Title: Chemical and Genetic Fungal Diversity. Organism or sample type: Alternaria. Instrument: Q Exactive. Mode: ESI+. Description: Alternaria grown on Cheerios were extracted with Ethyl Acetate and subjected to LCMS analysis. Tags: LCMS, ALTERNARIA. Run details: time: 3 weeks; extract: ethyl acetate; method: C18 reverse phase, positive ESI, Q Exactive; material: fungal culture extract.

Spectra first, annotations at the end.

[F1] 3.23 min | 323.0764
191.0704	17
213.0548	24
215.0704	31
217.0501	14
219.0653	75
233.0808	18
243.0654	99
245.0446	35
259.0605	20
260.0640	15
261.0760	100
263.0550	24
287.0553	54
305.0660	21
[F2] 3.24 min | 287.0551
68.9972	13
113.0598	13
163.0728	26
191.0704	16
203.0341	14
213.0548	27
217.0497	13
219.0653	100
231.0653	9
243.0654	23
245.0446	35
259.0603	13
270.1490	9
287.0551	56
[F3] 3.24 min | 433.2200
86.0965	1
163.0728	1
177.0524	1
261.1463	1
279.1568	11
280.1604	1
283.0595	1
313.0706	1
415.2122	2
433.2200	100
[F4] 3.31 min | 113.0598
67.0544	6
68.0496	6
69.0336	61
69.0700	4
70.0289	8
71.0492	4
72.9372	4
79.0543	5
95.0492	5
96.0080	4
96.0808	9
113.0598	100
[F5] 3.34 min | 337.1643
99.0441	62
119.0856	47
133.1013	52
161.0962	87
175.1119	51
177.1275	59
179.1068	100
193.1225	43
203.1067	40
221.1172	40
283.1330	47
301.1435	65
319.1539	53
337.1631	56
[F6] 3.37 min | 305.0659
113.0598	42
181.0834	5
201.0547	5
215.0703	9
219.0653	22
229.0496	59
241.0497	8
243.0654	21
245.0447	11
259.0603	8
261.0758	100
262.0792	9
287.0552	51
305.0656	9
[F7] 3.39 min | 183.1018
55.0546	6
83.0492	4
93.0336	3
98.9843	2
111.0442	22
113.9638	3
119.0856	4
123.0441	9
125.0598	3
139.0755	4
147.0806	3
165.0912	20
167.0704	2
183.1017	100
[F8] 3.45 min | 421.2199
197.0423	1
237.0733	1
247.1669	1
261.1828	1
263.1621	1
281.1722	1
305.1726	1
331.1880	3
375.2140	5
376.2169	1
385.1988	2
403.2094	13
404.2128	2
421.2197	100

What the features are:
F1 (323.0764): Likely formula C15H14O8 ([M+H]+, ion C15H15O8+).
Peak assignments: m/z 191.0704 C11H11O3+; m/z 213.0548 C13H9O3+; m/z 215.0704 C13H11O3+; m/z 217.0501 C12H9O4+; m/z 219.0653 C12H11O4+; m/z 233.0808 C13H13O4+ loss of C2H2O4; m/z 243.0654 C14H11O4+ loss of CH4O4; m/z 245.0446 C13H9O5+ loss of C2H6O3; m/z 259.0605 C14H11O5+ loss of CH2O2 + H2O; m/z 261.0760 C14H13O5+ loss of CH2O3; m/z 263.0550 C13H11O6+ loss of C2H4O2; m/z 287.0553 C15H11O6+ loss of 2 H2O; m/z 305.0660 C15H13O7+ loss of H2O
Chance of each structure for C15H14O8 [M+H]+: 0.32 COc1cc(O)c(C(=O)O)c(C2=CC(=O)OC2(C)CC(=O)O)c1; 0.08 COc1cc(O)c2c(c1)C1(CC(=O)O)OC(=O)CC1(C)OC2=O; 0.06 COc1cc(O)c2c(c1)C(=CC(=O)O)C(C)(CC(=O)O)OC2=O; 0.54 something else
F2 (287.0551): Composition C15H11O6+; not identified further.
Peak assignments: m/z 68.9972 C3HO2+; m/z 203.0341 C11H7O4+ loss of C4H4O2; m/z 213.0548 C13H9O3+ loss of C2H2O3; m/z 217.0497 C12H9O4+ loss of C3H2O2; m/z 231.0653 C13H11O4+ loss of C2O2; m/z 243.0654 C14H11O4+ loss of CO2; m/z 245.0446 C13H9O5+ loss of C2H2O; m/z 259.0603 C14H11O5+ loss of CO; m/z 287.0551 C15H11O6+ (precursor)
F3 (433.2200): Likely formula C22H34O7 ([M+Na]+, ion C22H34NaO7+).
Peak assignments: m/z 163.0728 C8H12NaO2+; m/z 177.0524 C8H10NaO3+; m/z 261.1463 C14H22NaO3+; m/z 279.1568 C14H24NaO4+; m/z 433.2200 C22H34NaO7+ (precursor)
Chance of each structure for C22H34O7 [M+Na]+: 0.10 Forskolin, C=CC1(C)CC(=O)C2(O)C(C)(O1)C(OC(C)=O)C(O)C1C(C)(C)CCC(O)C12C; 0.90 something else
F4 (113.0598): Composition C6H9O2+; not identified further.
Peak assignments: m/z 67.0544 C5H7+ loss of CH2O2; m/z 69.0336 C4H5O+ loss of C2H4O; m/z 69.0700 C5H9+ loss of CO2; m/z 71.0492 C4H7O+ loss of C2H2O; m/z 95.0492 C6H7O+ loss of H2O; m/z 113.0598 C6H9O2+ (precursor)
Chance of each structure for C6H10O3 [M+H-H2O]+: 0.39 (Hydroxyethyl)methacrylate, C=C(C)C(=O)OCCO; 0.61 something else
F5 (337.1643): Likely formula C18H24O6 ([M+H]+, ion C18H25O6+). Confidence 0.85.
Peak assignments: m/z 99.0441 C5H7O2+; m/z 119.0856 C9H11+; m/z 133.1013 C10H13+; m/z 161.0962 C11H13O+; m/z 175.1119 C12H15O+; m/z 177.1275 C12H17O+; m/z 179.1068 C11H15O2+; m/z 193.1225 C12H17O2+; m/z 203.1067 C13H15O2+; m/z 221.1172 C13H17O3+; m/z 283.1330 C18H19O3+ loss of 3 H2O; m/z 301.1435 C18H21O4+ loss of 2 H2O; m/z 319.1539 C18H23O5+ loss of H2O; m/z 337.1631 C18H25O6+ (precursor)
F6 (305.0659): Composition C15H13O7+; not identified further.
Peak assignments: m/z 201.0547 C12H9O3+; m/z 215.0703 C13H11O3+ loss of C2H2O4; m/z 219.0653 C12H11O4+ loss of C3H2O3; m/z 229.0496 C13H9O4+ loss of C2H4O3; m/z 241.0497 C14H9O4+ loss of CH2O2 + H2O; m/z 243.0654 C14H11O4+ loss of CH2O3; m/z 245.0447 C13H9O5+ loss of C2H4O2; m/z 259.0603 C14H11O5+ loss of CH2O2; m/z 261.0758 C14H13O5+ loss of CO2; m/z 287.0552 C15H11O6+ loss of H2O; m/z 305.0656 C15H13O7+ (precursor)
F7 (183.1018): Likely formula C10H14O3 ([M+H]+, ion C10H15O3+). Confidence 0.96.
Peak assignments: m/z 55.0546 C4H7+; m/z 83.0492 C5H7O+; m/z 93.0336 C6H5O+ loss of C4H10O2; m/z 111.0442 C6H7O2+ loss of C4H8O; m/z 119.0856 C9H11+ loss of CH2O2 + H2O; m/z 123.0441 C7H7O2+ loss of C3H8O; m/z 125.0598 C7H9O2+ loss of C3H6O; m/z 139.0755 C8H11O2+ loss of C2H4O; m/z 147.0806 C10H11O+ loss of 2 H2O; m/z 165.0912 C10H13O2+ loss of H2O; m/z 167.0704 C9H11O3+ loss of CH4; m/z 183.1017 C10H15O3+ (precursor)
F8 (421.2199): Likely formula C21H34O7 ([M+Na]+, ion C21H34NaO7+).
Peak assignments: m/z 197.0423 C7H10NaO5+; m/z 237.0733 C10H14NaO5+; m/z 247.1669 C14H24NaO2+; m/z 261.1828 C15H26NaO2+; m/z 263.1621 C14H24NaO3+; m/z 281.1722 C14H26NaO4+; m/z 305.1726 C16H26NaO4+; m/z 331.1880 C18H28NaO4+ loss of C3H6O3; m/z 375.2140 C20H32NaO5+ loss of CH2O2; m/z 403.2094 C21H32NaO6+ loss of H2O; m/z 421.2197 C21H34NaO7+ (precursor)
